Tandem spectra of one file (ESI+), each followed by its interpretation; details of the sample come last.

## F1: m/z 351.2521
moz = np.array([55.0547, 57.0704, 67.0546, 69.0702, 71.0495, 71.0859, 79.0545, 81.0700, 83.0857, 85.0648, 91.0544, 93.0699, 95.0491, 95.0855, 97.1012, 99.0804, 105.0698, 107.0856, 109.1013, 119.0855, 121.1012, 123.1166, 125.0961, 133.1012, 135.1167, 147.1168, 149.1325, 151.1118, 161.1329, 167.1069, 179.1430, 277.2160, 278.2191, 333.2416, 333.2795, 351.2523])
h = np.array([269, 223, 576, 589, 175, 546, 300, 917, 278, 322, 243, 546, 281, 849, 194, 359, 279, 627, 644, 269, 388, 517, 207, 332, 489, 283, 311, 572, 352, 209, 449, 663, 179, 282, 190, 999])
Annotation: Tentative composition C21H35O4+. Confidence 0.80. Elutes at 306 s.
Fragment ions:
- m/z 351.2523 C21H35O4+ (precursor)
- m/z 333.2416 C21H33O3+ (loss of H2O)
- m/z 277.2160 C18H29O2+ (loss of C3H6O2)
- m/z 179.1430 C12H19O+
- m/z 167.1069 C10H15O2+
- m/z 161.1329 C12H17+
- m/z 151.1118 C10H15O+
- m/z 149.1325 C11H17+
- m/z 147.1168 C11H15+
- m/z 135.1167 C10H15+
- m/z 133.1012 C10H13+
- m/z 125.0961 C8H13O+
- m/z 123.1166 C9H15+
- m/z 121.1012 C9H13+
- m/z 119.0855 C9H11+
- m/z 109.1013 C8H13+
- m/z 107.0856 C8H11+
- m/z 105.0698 C8H9+
- m/z 99.0804 C6H11O+
- m/z 97.1012 C7H13+
- m/z 95.0855 C7H11+
- m/z 95.0491 C6H7O+
- m/z 93.0699 C7H9+
- m/z 91.0544 C7H7+
- m/z 85.0648 C5H9O+
- m/z 83.0857 C6H11+
- m/z 81.0700 C6H9+
- m/z 79.0545 C6H7+
- m/z 71.0859 C5H11+
- m/z 71.0495 C4H7O+
- m/z 69.0702 C5H9+
- m/z 67.0546 C5H7+
- m/z 57.0704 C4H9+
- m/z 55.0547 C4H7+

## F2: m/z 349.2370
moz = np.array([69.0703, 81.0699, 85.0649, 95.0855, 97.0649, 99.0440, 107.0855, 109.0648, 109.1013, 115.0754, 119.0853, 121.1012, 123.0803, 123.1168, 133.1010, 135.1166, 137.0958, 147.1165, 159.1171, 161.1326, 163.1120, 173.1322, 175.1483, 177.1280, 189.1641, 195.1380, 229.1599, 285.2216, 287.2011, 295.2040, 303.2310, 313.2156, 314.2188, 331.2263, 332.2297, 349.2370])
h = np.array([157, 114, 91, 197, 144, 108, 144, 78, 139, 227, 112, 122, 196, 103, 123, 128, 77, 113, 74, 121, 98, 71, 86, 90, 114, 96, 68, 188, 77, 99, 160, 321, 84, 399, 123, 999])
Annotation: Likely formula C21H32O4 ([M+H]+, ion C21H33O4+). Confidence 0.70. Elutes at 291 s.
Candidates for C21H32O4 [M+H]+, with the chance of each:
- CC(=O)C1(O)CCC2C3CCC4CC(O)CCC4(C)C3C(=O)CC21C (0.40)
- none of these (0.60)
Fragment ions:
- m/z 349.2370 C21H33O4+ (precursor)
- m/z 331.2263 C21H31O3+ (loss of H2O)
- m/z 313.2156 C21H29O2+ (loss of 2 H2O)
- m/z 303.2310 C20H31O2+ (loss of CH2O2)
- m/z 295.2040 C21H27O+ (loss of 3 H2O)
- m/z 287.2011 C19H27O2+ (loss of C2H6O2)
- m/z 285.2216 C20H29O+ (loss of CH2O2 + H2O)
- m/z 229.1599 C16H21O+
- m/z 195.1380 C12H19O2+
- m/z 189.1641 C14H21+
- m/z 177.1280 C12H17O+
- m/z 175.1483 C13H19+
- m/z 173.1322 C13H17+
- m/z 163.1120 C11H15O+
- m/z 161.1326 C12H17+
- m/z 159.1171 C12H15+
- m/z 147.1165 C11H15+
- m/z 137.0958 C9H13O+
- m/z 135.1166 C10H15+
- m/z 133.1010 C10H13+
- m/z 123.1168 C9H15+
- m/z 123.0803 C8H11O+
- m/z 121.1012 C9H13+
- m/z 119.0853 C9H11+
- m/z 115.0754 C6H11O2+
- m/z 109.1013 C8H13+
- m/z 109.0648 C7H9O+
- m/z 107.0855 C8H11+
- m/z 99.0440 C5H7O2+
- m/z 97.0649 C6H9O+
- m/z 95.0855 C7H11+
- m/z 85.0649 C5H9O+
- m/z 81.0699 C6H9+
- m/z 69.0703 C5H9+

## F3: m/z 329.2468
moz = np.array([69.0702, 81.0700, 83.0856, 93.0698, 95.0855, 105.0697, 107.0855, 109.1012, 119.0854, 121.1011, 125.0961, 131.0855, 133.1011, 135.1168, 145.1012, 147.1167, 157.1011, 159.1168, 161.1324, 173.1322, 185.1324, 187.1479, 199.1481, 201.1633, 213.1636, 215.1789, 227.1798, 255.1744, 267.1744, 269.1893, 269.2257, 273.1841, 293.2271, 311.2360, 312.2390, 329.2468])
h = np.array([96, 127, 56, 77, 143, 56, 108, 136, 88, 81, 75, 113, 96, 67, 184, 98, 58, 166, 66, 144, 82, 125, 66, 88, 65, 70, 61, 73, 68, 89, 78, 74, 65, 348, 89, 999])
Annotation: The ion is C22H33O2+. Confidence 1.00. Elutes at 298 s.
Fragment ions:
- m/z 329.2468 C22H33O2+ (precursor)
- m/z 311.2360 C22H31O+ (loss of H2O)
- m/z 293.2271 C22H29+ (loss of 2 H2O)
- m/z 273.1841 C18H25O2+ (loss of C4H8)
- m/z 269.2257 C20H29+ (loss of C2H4O2)
- m/z 269.1893 C19H25O+ (loss of C3H8O)
- m/z 267.1744 C19H23O+ (loss of C3H10O)
- m/z 255.1744 C18H23O+ (loss of C4H10O)
- m/z 227.1798 C17H23+
- m/z 215.1789 C16H23+
- m/z 213.1636 C16H21+
- m/z 201.1633 C15H21+
- m/z 199.1481 C15H19+
- m/z 187.1479 C14H19+
- m/z 185.1324 C14H17+
- m/z 173.1322 C13H17+
- m/z 161.1324 C12H17+
- m/z 159.1168 C12H15+
- m/z 157.1011 C12H13+
- m/z 147.1167 C11H15+
- m/z 145.1012 C11H13+
- m/z 135.1168 C10H15+
- m/z 133.1011 C10H13+
- m/z 131.0855 C10H11+
- m/z 125.0961 C8H13O+
- m/z 121.1011 C9H13+
- m/z 119.0854 C9H11+
- m/z 109.1012 C8H13+
- m/z 107.0855 C8H11+
- m/z 105.0697 C8H9+
- m/z 95.0855 C7H11+
- m/z 93.0698 C7H9+
- m/z 83.0856 C6H11+
- m/z 81.0700 C6H9+
- m/z 69.0702 C5H9+

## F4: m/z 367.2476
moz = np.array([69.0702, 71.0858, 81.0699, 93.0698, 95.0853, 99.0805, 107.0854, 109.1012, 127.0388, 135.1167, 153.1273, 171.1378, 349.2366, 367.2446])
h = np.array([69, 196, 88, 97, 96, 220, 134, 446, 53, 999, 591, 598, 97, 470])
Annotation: Tentative composition C21H35O5+. Confidence 0.84. Elutes at 304 s.
Fragment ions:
- m/z 367.2446 C21H35O5+ (precursor)
- m/z 349.2366 C21H33O4+ (loss of H2O)
- m/z 171.1378 C10H19O2+
- m/z 153.1273 C10H17O+
- m/z 135.1167 C10H15+
- m/z 127.0388 C6H7O3+
- m/z 109.1012 C8H13+
- m/z 107.0854 C8H11+
- m/z 99.0805 C6H11O+
- m/z 95.0853 C7H11+
- m/z 93.0698 C7H9+
- m/z 81.0699 C6H9+
- m/z 71.0858 C5H11+
- m/z 69.0702 C5H9+

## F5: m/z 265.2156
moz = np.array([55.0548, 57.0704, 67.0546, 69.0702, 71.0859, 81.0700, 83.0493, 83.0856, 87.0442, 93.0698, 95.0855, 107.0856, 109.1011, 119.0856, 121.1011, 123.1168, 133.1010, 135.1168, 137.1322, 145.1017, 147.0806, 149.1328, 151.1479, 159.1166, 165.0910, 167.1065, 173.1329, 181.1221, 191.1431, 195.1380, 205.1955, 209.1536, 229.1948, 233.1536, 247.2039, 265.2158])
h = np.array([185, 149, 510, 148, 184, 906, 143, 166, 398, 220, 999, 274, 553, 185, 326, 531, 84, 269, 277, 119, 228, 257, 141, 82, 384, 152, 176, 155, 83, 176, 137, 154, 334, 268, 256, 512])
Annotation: The ion is C17H29O2+. Confidence 1.00. Elutes at 305 s.
Fragment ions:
- m/z 265.2158 C17H29O2+ (precursor)
- m/z 229.1948 C17H25+ (loss of 2 H2O)
- m/z 209.1536 C13H21O2+ (loss of C4H8)
- m/z 205.1955 C15H25+ (loss of C2H4O2)
- m/z 195.1380 C12H19O2+ (loss of C5H10)
- m/z 191.1431 C13H19O+ (loss of C4H10O)
- m/z 181.1221 C11H17O2+ (loss of C6H12)
- m/z 167.1065 C10H15O2+ (loss of C7H14)
- m/z 165.0910 C10H13O2+
- m/z 151.1479 C11H19+
- m/z 149.1328 C11H17+
- m/z 145.1017 C11H13+
- m/z 137.1322 C10H17+
- m/z 135.1168 C10H15+
- m/z 133.1010 C10H13+
- m/z 123.1168 C9H15+
- m/z 121.1011 C9H13+
- m/z 119.0856 C9H11+
- m/z 109.1011 C8H13+
- m/z 107.0856 C8H11+
- m/z 95.0855 C7H11+
- m/z 93.0698 C7H9+
- m/z 87.0442 C4H7O2+
- m/z 83.0856 C6H11+
- m/z 83.0493 C5H7O+
- m/z 81.0700 C6H9+
- m/z 71.0859 C5H11+
- m/z 69.0702 C5H9+
- m/z 67.0546 C5H7+
- m/z 57.0704 C4H9+
- m/z 55.0548 C4H7+

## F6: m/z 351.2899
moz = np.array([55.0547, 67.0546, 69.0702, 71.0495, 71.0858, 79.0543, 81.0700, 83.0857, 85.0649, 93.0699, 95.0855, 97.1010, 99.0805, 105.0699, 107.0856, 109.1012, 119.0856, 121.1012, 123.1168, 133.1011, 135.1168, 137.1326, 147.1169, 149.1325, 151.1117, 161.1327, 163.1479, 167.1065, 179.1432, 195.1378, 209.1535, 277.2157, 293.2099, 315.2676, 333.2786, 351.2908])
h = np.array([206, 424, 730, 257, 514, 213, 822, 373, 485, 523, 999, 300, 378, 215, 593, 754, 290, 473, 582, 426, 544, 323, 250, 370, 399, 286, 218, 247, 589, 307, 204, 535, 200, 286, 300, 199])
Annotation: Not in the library, but it fragments like FA 18:2;O offset by +54.0470 = +C4H6. Ion C22H39O3+, neutral C22H38O3. Treat the relationship as a lead only. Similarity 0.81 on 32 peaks. Elutes at 305 s.
Fragment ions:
- m/z 351.2908 C22H39O3+ (precursor)
- m/z 333.2786 C22H37O2+ (loss of H2O)
- m/z 315.2676 C22H35O+ (loss of 2 H2O)
- m/z 179.1432 C12H19O+
- m/z 163.1479 C12H19+
- m/z 161.1327 C12H17+
- m/z 151.1117 C10H15O+
- m/z 149.1325 C11H17+
- m/z 147.1169 C11H15+
- m/z 137.1326 C10H17+
- m/z 135.1168 C10H15+
- m/z 133.1011 C10H13+
- m/z 123.1168 C9H15+
- m/z 121.1012 C9H13+
- m/z 119.0856 C9H11+
- m/z 109.1012 C8H13+
- m/z 107.0856 C8H11+
- m/z 105.0699 C8H9+
- m/z 99.0805 C6H11O+
- m/z 97.1010 C7H13+
- m/z 95.0855 C7H11+
- m/z 93.0699 C7H9+
- m/z 85.0649 C5H9O+
- m/z 83.0857 C6H11+
- m/z 81.0700 C6H9+
- m/z 79.0543 C6H7+
- m/z 71.0858 C5H11+
- m/z 71.0495 C4H7O+
- m/z 69.0702 C5H9+
- m/z 67.0546 C5H7+
- m/z 55.0547 C4H7+

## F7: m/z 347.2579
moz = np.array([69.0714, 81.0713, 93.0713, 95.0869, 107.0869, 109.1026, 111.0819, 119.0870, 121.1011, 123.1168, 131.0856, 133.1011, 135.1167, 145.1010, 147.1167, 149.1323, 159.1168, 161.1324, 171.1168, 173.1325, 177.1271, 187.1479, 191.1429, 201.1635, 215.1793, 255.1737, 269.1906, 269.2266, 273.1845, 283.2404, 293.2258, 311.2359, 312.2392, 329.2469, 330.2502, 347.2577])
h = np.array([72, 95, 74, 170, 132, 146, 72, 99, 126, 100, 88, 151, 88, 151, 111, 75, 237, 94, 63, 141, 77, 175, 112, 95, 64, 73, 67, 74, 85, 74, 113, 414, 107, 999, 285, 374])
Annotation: The ion is C22H35O3+. Confidence 1.00. Elutes at 298 s.
Fragment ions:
- m/z 347.2577 C22H35O3+ (precursor)
- m/z 329.2469 C22H33O2+ (loss of H2O)
- m/z 311.2359 C22H31O+ (loss of 2 H2O)
- m/z 293.2258 C22H29+ (loss of 3 H2O)
- m/z 283.2404 C21H31+ (loss of CH2O2 + H2O)
- m/z 273.1845 C18H25O2+ (loss of C4H10O)
- m/z 269.2266 C20H29+ (loss of C2H6O3)
- m/z 269.1906 C19H25O+ (loss of C3H10O2)
- m/z 215.1793 C16H23+
- m/z 201.1635 C15H21+
- m/z 191.1429 C13H19O+
- m/z 187.1479 C14H19+
- m/z 177.1271 C12H17O+
- m/z 173.1325 C13H17+
- m/z 171.1168 C13H15+
- m/z 161.1324 C12H17+
- m/z 159.1168 C12H15+
- m/z 149.1323 C11H17+
- m/z 147.1167 C11H15+
- m/z 145.1010 C11H13+
- m/z 135.1167 C10H15+
- m/z 133.1011 C10H13+
- m/z 131.0856 C10H11+
- m/z 123.1168 C9H15+
- m/z 121.1011 C9H13+

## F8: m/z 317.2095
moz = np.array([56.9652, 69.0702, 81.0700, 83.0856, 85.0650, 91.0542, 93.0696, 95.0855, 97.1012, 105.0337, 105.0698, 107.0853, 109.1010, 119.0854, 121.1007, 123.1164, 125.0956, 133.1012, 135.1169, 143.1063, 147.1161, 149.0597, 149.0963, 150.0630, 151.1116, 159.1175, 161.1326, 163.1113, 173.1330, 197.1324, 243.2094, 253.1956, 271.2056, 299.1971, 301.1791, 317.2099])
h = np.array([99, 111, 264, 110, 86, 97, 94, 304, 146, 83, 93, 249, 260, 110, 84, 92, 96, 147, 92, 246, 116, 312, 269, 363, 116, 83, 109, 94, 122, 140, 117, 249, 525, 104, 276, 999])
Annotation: The ion is C20H29O3+. Confidence 0.90. Elutes at 297 s.
Fragment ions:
- m/z 317.2099 C20H29O3+ (precursor)
- m/z 301.1791 C19H25O3+ (loss of CH4)
- m/z 271.2056 C19H27O+ (loss of CH2O2)
- m/z 253.1956 C19H25+ (loss of CH2O2 + H2O)
- m/z 243.2094 C18H27+ (loss of C2H2O3)
- m/z 197.1324 C15H17+
- m/z 173.1330 C13H17+
- m/z 163.1113 C11H15O+
- m/z 161.1326 C12H17+
- m/z 159.1175 C12H15+
- m/z 151.1116 C10H15O+
- m/z 149.0963 C10H13O+
- m/z 149.0597 C9H9O2+
- m/z 147.1161 C11H15+
- m/z 143.1063 C8H15O2+
- m/z 135.1169 C10H15+
- m/z 133.1012 C10H13+
- m/z 125.0956 C8H13O+
- m/z 123.1164 C9H15+
- m/z 121.1007 C9H13+
- m/z 119.0854 C9H11+
- m/z 109.1010 C8H13+
- m/z 107.0853 C8H11+
- m/z 105.0698 C8H9+
- m/z 105.0337 C7H5O+
- m/z 97.1012 C7H13+
- m/z 95.0855 C7H11+
- m/z 93.0696 C7H9+
- m/z 91.0542 C7H7+
- m/z 85.0650 C5H9O+
- m/z 83.0856 C6H11+
- m/z 81.0700 C6H9+
- m/z 69.0702 C5H9+

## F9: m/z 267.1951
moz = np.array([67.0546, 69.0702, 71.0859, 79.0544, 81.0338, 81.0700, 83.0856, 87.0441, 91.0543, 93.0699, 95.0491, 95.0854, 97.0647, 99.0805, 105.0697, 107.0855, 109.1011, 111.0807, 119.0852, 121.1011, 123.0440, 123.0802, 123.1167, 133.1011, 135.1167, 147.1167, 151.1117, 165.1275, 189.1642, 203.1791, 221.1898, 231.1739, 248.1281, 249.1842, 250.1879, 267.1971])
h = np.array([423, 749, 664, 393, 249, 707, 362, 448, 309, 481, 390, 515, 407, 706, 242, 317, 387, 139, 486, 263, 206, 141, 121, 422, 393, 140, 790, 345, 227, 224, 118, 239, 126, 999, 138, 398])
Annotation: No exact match. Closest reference: FA 18:3;O ([M+H]+ 295.2268), shifted by -28.0313 (-C2H4). So [M+H]+ of C16H26O3. Reads as C2H4 fewer (chain two carbons shorter). The scaffold is a hypothesis. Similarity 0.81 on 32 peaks. Elutes at 285 s.
Fragment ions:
- m/z 267.1971 C16H27O3+ (precursor)
- m/z 249.1842 C16H25O2+ (loss of H2O)
- m/z 165.1275 C11H17O+
- m/z 151.1117 C10H15O+
- m/z 147.1167 C11H15+
- m/z 135.1167 C10H15+
- m/z 133.1011 C10H13+
- m/z 123.1167 C9H15+
- m/z 123.0802 C8H11O+
- m/z 121.1011 C9H13+
- m/z 119.0852 C9H11+
- m/z 109.1011 C8H13+
- m/z 107.0855 C8H11+
- m/z 105.0697 C8H9+
- m/z 99.0805 C6H11O+
- m/z 97.0647 C6H9O+
- m/z 95.0854 C7H11+
- m/z 95.0491 C6H7O+
- m/z 93.0699 C7H9+
- m/z 91.0543 C7H7+
- m/z 83.0856 C6H11+
- m/z 81.0700 C6H9+
- m/z 81.0338 C5H5O+
- m/z 79.0544 C6H7+
- m/z 71.0859 C5H11+
- m/z 69.0702 C5H9+
- m/z 67.0546 C5H7+

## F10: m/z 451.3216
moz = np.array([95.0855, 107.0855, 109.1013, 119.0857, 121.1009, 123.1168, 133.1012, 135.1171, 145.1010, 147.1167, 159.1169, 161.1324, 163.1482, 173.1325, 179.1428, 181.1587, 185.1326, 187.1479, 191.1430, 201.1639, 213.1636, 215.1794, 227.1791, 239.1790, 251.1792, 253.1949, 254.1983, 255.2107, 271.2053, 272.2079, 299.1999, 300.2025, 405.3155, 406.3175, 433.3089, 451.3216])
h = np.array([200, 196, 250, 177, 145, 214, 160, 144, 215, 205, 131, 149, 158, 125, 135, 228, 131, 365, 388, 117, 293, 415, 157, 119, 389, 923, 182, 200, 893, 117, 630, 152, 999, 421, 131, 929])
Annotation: The ion is C30H43O3+. Class: Prenol lipids. Confidence 1.00. Elutes at 303 s.
Fragment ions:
- m/z 451.3216 C30H43O3+ (precursor)
- m/z 433.3089 C30H41O2+ (loss of H2O)
- m/z 405.3155 C29H41O+ (loss of CH2O2)
- m/z 299.1999 C20H27O2+
- m/z 271.2053 C19H27O+
- m/z 255.2107 C19H27+
- m/z 253.1949 C19H25+
- m/z 251.1792 C19H23+
- m/z 239.1790 C18H23+
- m/z 227.1791 C17H23+
- m/z 215.1794 C16H23+
- m/z 213.1636 C16H21+
- m/z 201.1639 C15H21+
- m/z 191.1430 C13H19O+
- m/z 187.1479 C14H19+
- m/z 185.1326 C14H17+
- m/z 181.1587 C12H21O+
- m/z 179.1428 C12H19O+
- m/z 173.1325 C13H17+
- m/z 163.1482 C12H19+
- m/z 161.1324 C12H17+
- m/z 159.1169 C12H15+
- m/z 147.1167 C11H15+
- m/z 145.1010 C11H13+
- m/z 135.1171 C10H15+
- m/z 133.1012 C10H13+
- m/z 123.1168 C9H15+
- m/z 121.1009 C9H13+
- m/z 119.0857 C9H11+
- m/z 109.1013 C8H13+
- m/z 107.0855 C8H11+
- m/z 95.0855 C7H11+

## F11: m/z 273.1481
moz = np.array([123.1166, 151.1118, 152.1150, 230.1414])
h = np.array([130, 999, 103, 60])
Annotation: Likely formula C17H20O3 ([M+H]+, ion C17H21O3+). Confidence 0.93. Elutes at 296 s.
Candidates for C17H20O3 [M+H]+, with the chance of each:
- (4,7,7-trimethyl-5-oxo-2-bicyclo[2.2.1]heptanyl) benzoate, CC12CC(OC(=O)c3ccccc3)C(CC1=O)C2(C)C (0.07)
- CC12CCC(C(OC(=O)c3ccccc3)C1=O)C2(C)C (in silico) (0.06)
- CC12CCC(CC1=O)C2(C)COC(=O)c1ccccc1 (0.05)
- CC1(C)C2CCC1(COC(=O)c1ccccc1)C(=O)C2 (0.05)
- none of these (0.77)
Fragment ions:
- m/z 151.1118 C10H15O+
- m/z 123.1166 C9H15+

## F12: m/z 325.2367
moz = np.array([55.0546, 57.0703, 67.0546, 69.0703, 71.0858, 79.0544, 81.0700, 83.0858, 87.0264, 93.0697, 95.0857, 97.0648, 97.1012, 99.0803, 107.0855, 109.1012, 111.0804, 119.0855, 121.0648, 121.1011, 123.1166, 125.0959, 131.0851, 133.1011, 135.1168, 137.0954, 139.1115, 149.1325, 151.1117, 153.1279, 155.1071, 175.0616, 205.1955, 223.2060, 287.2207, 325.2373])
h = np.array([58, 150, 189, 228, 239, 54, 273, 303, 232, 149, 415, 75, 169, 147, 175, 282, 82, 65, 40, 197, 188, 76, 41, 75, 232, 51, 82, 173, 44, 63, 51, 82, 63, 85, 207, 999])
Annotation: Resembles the [M+H-H2O]+ spectrum of MG 16:1 (m/z 311.2581); the precursor differs by +O -H2. That gives C19H33O4+. The scaffold is a hypothesis. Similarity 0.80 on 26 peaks. Elutes at 288 s.
Fragment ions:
- m/z 325.2373 C19H33O4+ (precursor)
- m/z 155.1071 C9H15O2+
- m/z 153.1279 C10H17O+
- m/z 151.1117 C10H15O+
- m/z 149.1325 C11H17+
- m/z 139.1115 C9H15O+
- m/z 137.0954 C9H13O+
- m/z 135.1168 C10H15+
- m/z 125.0959 C8H13O+
- m/z 123.1166 C9H15+
- m/z 121.1011 C9H13+
- m/z 121.0648 C8H9O+
- m/z 119.0855 C9H11+
- m/z 111.0804 C7H11O+
- m/z 109.1012 C8H13+
- m/z 107.0855 C8H11+
- m/z 99.0803 C6H11O+
- m/z 97.1012 C7H13+
- m/z 97.0648 C6H9O+
- m/z 95.0857 C7H11+
- m/z 93.0697 C7H9+
- m/z 83.0858 C6H11+
- m/z 81.0700 C6H9+
- m/z 79.0544 C6H7+
- m/z 71.0858 C5H11+
- m/z 69.0703 C5H9+
- m/z 67.0546 C5H7+
- m/z 57.0703 C4H9+
- m/z 55.0546 C4H7+

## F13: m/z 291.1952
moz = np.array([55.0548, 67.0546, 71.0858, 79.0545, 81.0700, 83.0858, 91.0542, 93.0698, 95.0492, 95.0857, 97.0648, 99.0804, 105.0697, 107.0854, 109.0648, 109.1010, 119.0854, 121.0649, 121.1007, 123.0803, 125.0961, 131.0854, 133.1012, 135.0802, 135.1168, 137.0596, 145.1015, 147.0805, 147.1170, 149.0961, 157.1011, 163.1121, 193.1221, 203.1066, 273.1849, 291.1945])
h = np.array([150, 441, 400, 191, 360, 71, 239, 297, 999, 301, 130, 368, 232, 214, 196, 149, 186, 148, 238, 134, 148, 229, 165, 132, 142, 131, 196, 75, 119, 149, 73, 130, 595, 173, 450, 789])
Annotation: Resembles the [M+H-H2O]+ spectrum of FA 18:3;O2 (m/z 293.2111); the precursor differs by -H2. Ion formula C18H27O3+. The link is tentative. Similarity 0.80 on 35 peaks. Elutes at 303 s.
Fragment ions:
- m/z 291.1945 C18H27O3+ (precursor)
- m/z 273.1849 C18H25O2+ (loss of H2O)
- m/z 203.1066 C13H15O2+ (loss of C5H12O)
- m/z 163.1121 C11H15O+
- m/z 157.1011 C12H13+
- m/z 149.0961 C10H13O+
- m/z 147.1170 C11H15+
- m/z 147.0805 C10H11O+
- m/z 145.1015 C11H13+
- m/z 135.1168 C10H15+
- m/z 135.0802 C9H11O+
- m/z 133.1012 C10H13+
- m/z 131.0854 C10H11+
- m/z 125.0961 C8H13O+
- m/z 123.0803 C8H11O+
- m/z 121.1007 C9H13+
- m/z 121.0649 C8H9O+
- m/z 119.0854 C9H11+
- m/z 109.1010 C8H13+
- m/z 109.0648 C7H9O+
- m/z 107.0854 C8H11+
- m/z 105.0697 C8H9+
- m/z 99.0804 C6H11O+
- m/z 97.0648 C6H9O+
- m/z 95.0857 C7H11+
- m/z 95.0492 C6H7O+
- m/z 93.0698 C7H9+
- m/z 91.0542 C7H7+
- m/z 83.0858 C6H11+
- m/z 81.0700 C6H9+
- m/z 79.0545 C6H7+
- m/z 71.0858 C5H11+
- m/z 67.0546 C5H7+
- m/z 55.0548 C4H7+

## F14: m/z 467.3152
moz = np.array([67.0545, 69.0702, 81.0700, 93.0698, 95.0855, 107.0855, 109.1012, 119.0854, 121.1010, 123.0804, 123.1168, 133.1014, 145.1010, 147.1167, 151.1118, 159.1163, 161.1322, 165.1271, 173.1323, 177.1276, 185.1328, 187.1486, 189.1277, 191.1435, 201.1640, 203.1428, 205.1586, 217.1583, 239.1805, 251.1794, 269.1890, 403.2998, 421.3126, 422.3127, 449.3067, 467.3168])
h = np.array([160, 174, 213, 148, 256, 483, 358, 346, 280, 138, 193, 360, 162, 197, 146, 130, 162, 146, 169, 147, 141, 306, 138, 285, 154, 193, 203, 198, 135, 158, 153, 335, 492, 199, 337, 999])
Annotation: Level 3: related to the [M+H-H2O]+ ion of enoxolone, CC1(C(=O)O)CCC2(C)CCC3(C)C(=CC(=O)C4C5(C)CCC(O)C(C)(C)C5CCC43C)C2C1, with +O -H2 (+13.9793 Da). That gives C30H43O4+. Treat the relationship as a lead only. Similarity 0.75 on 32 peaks. Elutes at 306 s.
Fragment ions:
- m/z 467.3168 C30H43O4+ (precursor)
- m/z 449.3067 C30H41O3+ (loss of H2O)
- m/z 421.3126 C29H41O2+ (loss of CH2O2)
- m/z 217.1583 C15H21O+
- m/z 203.1428 C14H19O+
- m/z 201.1640 C15H21+
- m/z 189.1277 C13H17O+
- m/z 187.1486 C14H19+
- m/z 185.1328 C14H17+
- m/z 177.1276 C12H17O+
- m/z 173.1323 C13H17+
- m/z 161.1322 C12H17+
- m/z 159.1163 C12H15+
- m/z 147.1167 C11H15+
- m/z 145.1010 C11H13+
- m/z 133.1014 C10H13+
- m/z 123.1168 C9H15+
- m/z 123.0804 C8H11O+
- m/z 121.1010 C9H13+
- m/z 119.0854 C9H11+
- m/z 109.1012 C8H13+
- m/z 107.0855 C8H11+
- m/z 95.0855 C7H11+
- m/z 93.0698 C7H9+
- m/z 81.0700 C6H9+
- m/z 69.0702 C5H9+
- m/z 67.0545 C5H7+

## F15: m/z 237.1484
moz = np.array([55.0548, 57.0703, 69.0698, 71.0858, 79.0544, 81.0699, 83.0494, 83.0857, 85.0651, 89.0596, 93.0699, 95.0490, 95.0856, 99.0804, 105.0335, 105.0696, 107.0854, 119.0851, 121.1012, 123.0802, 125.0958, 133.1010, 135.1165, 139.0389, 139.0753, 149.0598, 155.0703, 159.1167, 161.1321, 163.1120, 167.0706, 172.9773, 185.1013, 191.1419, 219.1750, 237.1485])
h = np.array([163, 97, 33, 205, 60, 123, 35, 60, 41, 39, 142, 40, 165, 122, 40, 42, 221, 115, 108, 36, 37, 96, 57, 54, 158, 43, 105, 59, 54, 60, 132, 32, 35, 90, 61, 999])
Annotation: The ion is C14H21O3+. Confidence 1.00. Elutes at 297 s.
Fragment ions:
- m/z 237.1485 C14H21O3+ (precursor)
- m/z 191.1419 C13H19O+ (loss of CH2O2)
- m/z 167.0706 C9H11O3+ (loss of C5H10)
- m/z 163.1120 C11H15O+ (loss of C3H6O2)
- m/z 161.1321 C12H17+ (loss of C2H4O3)
- m/z 159.1167 C12H15+ (loss of C2H6O3)
- m/z 155.0703 C8H11O3+ (loss of C6H10)
- m/z 149.0598 C9H9O2+ (loss of C5H12O)
- m/z 139.0753 C8H11O2+ (loss of C6H10O)
- m/z 139.0389 C7H7O3+ (loss of C7H14)
- m/z 135.1165 C10H15+
- m/z 133.1010 C10H13+
- m/z 125.0958 C8H13O+
- m/z 123.0802 C8H11O+
- m/z 121.1012 C9H13+
- m/z 119.0851 C9H11+
- m/z 107.0854 C8H11+
- m/z 105.0696 C8H9+
- m/z 105.0335 C7H5O+
- m/z 99.0804 C6H11O+
- m/z 95.0856 C7H11+
- m/z 95.0490 C6H7O+
- m/z 93.0699 C7H9+
- m/z 85.0651 C5H9O+
- m/z 83.0857 C6H11+
- m/z 83.0494 C5H7O+
- m/z 81.0699 C6H9+
- m/z 79.0544 C6H7+
- m/z 71.0858 C5H11+
- m/z 69.0698 C5H9+
- m/z 57.0703 C4H9+
- m/z 55.0548 C4H7+

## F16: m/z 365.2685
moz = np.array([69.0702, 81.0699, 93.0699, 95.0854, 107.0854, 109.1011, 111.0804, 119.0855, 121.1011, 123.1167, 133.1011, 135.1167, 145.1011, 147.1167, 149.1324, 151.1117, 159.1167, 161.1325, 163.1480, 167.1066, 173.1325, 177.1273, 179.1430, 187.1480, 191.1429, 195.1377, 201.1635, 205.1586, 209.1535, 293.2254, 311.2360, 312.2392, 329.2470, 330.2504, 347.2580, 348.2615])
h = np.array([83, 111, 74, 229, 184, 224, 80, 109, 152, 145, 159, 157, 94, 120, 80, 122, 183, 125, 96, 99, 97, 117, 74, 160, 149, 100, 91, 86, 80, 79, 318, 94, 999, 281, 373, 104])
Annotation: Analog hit: 1beta,3alpha,7alpha-Trihydroxy-5beta-cholan-24-oic Acid | CC(CCC(=O)O)C1CCC2C3C(O)CC4CC(O)CC(O)C4(C)C3CCC12C | [M+H-H2O]+ | delta -26.0157 | -C2H2. That gives C22H37O4+. The formula is firmer than the structure. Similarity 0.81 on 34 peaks. Elutes at 298 s.
Fragment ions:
- m/z 347.2580 C22H35O3+ (loss of H2O)
- m/z 329.2470 C22H33O2+ (loss of 2 H2O)
- m/z 311.2360 C22H31O+ (loss of 3 H2O)
- m/z 293.2254 C22H29+ (loss of H8O4)
- m/z 201.1635 C15H21+
- m/z 195.1377 C12H19O2+
- m/z 187.1480 C14H19+
- m/z 177.1273 C12H17O+
- m/z 173.1325 C13H17+
- m/z 167.1066 C10H15O2+
- m/z 163.1480 C12H19+
- m/z 161.1325 C12H17+
- m/z 159.1167 C12H15+
- m/z 151.1117 C10H15O+
- m/z 149.1324 C11H17+
- m/z 147.1167 C11H15+
- m/z 145.1011 C11H13+
- m/z 135.1167 C10H15+
- m/z 133.1011 C10H13+
- m/z 123.1167 C9H15+
- m/z 121.1011 C9H13+
- m/z 119.0855 C9H11+
- m/z 109.1011 C8H13+
- m/z 107.0854 C8H11+
- m/z 95.0854 C7H11+
- m/z 93.0699 C7H9+
- m/z 81.0699 C6H9+

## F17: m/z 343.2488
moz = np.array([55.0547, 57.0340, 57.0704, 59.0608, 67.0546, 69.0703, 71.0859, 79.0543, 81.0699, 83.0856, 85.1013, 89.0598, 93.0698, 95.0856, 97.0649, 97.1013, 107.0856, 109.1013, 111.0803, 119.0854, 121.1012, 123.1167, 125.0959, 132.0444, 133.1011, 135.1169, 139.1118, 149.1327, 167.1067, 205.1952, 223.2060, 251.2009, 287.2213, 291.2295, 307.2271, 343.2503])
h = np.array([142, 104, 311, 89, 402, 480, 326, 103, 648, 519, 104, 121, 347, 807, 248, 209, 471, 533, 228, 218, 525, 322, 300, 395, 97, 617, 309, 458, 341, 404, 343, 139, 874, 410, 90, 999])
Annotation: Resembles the [M+H-H2O]+ spectrum of MG 16:1 (m/z 311.2581); the precursor differs by +O2. Ion formula C19H35O5+. The link is tentative. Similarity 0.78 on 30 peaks. Elutes at 286 s.
Fragment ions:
- m/z 343.2503 C19H35O5+ (precursor)
- m/z 251.2009 C16H27O2+ (loss of C3H8O3)
- m/z 167.1067 C10H15O2+
- m/z 149.1327 C11H17+
- m/z 139.1118 C9H15O+
- m/z 135.1169 C10H15+
- m/z 125.0959 C8H13O+
- m/z 123.1167 C9H15+
- m/z 121.1012 C9H13+
- m/z 119.0854 C9H11+
- m/z 111.0803 C7H11O+
- m/z 109.1013 C8H13+
- m/z 107.0856 C8H11+
- m/z 97.1013 C7H13+
- m/z 97.0649 C6H9O+
- m/z 95.0856 C7H11+
- m/z 93.0698 C7H9+
- m/z 85.1013 C6H13+
- m/z 83.0856 C6H11+
- m/z 81.0699 C6H9+
- m/z 79.0543 C6H7+
- m/z 71.0859 C5H11+
- m/z 69.0703 C5H9+
- m/z 67.0546 C5H7+
- m/z 57.0704 C4H9+
- m/z 57.0340 C3H5O+
- m/z 55.0547 C4H7+

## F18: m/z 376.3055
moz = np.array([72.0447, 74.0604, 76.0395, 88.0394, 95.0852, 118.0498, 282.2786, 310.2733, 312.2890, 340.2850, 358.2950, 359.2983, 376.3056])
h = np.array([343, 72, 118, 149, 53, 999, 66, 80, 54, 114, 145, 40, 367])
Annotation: Likely formula C20H41NO5 ([M+H]+, ion C20H42NO5+). Class: Carboxylic acids and derivatives. Confidence 1.00. Elutes at 296 s.
Candidates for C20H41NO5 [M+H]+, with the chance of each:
- CCCCCCCCCCCCCCC(O)C(O)C(CO)NCC(=O)O (in silico) (0.19)
- none of these (0.81)
Fragment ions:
- m/z 376.3056 C20H42NO5+ (precursor)
- m/z 358.2950 C20H40NO4+ (loss of H2O)
- m/z 340.2850 C20H38NO3+ (loss of 2 H2O)
- m/z 312.2890 C19H38NO2+ (loss of CH2O2 + H2O)
- m/z 310.2733 C19H36NO2+ (loss of CH6O3)
- m/z 282.2786 C18H36NO+ (loss of C2H6O4)
- m/z 118.0498 C4H8NO3+
- m/z 95.0852 C7H11+
- m/z 88.0394 C3H6NO2+
- m/z 76.0395 C2H6NO2+
- m/z 74.0604 C3H8NO+
- m/z 72.0447 C3H6NO+

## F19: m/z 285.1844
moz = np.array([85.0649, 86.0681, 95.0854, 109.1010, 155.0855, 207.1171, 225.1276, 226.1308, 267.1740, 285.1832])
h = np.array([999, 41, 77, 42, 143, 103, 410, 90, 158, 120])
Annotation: The ion is C19H25O2+. Confidence 1.00. Elutes at 304 s.
Fragment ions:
- m/z 285.1832 C19H25O2+ (precursor)
- m/z 267.1740 C19H23O+ (loss of H2O)
- m/z 225.1276 C16H17O+ (loss of C3H8O)
- m/z 207.1171 C16H15+ (loss of C3H10O2)
- m/z 155.0855 C12H11+
- m/z 109.1010 C8H13+
- m/z 95.0854 C7H11+
- m/z 85.0649 C5H9O+

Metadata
Sample origin: Mus musculus
Acquired on: Q Exactive
Preparation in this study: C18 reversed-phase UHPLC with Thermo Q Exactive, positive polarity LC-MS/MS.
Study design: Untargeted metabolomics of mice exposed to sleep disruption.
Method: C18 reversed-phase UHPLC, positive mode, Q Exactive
Treatment: sleep disruption (group not specified)
Strain: C57BL/6N
Study: ONR MouseStudy
Tags: Sleep disruption
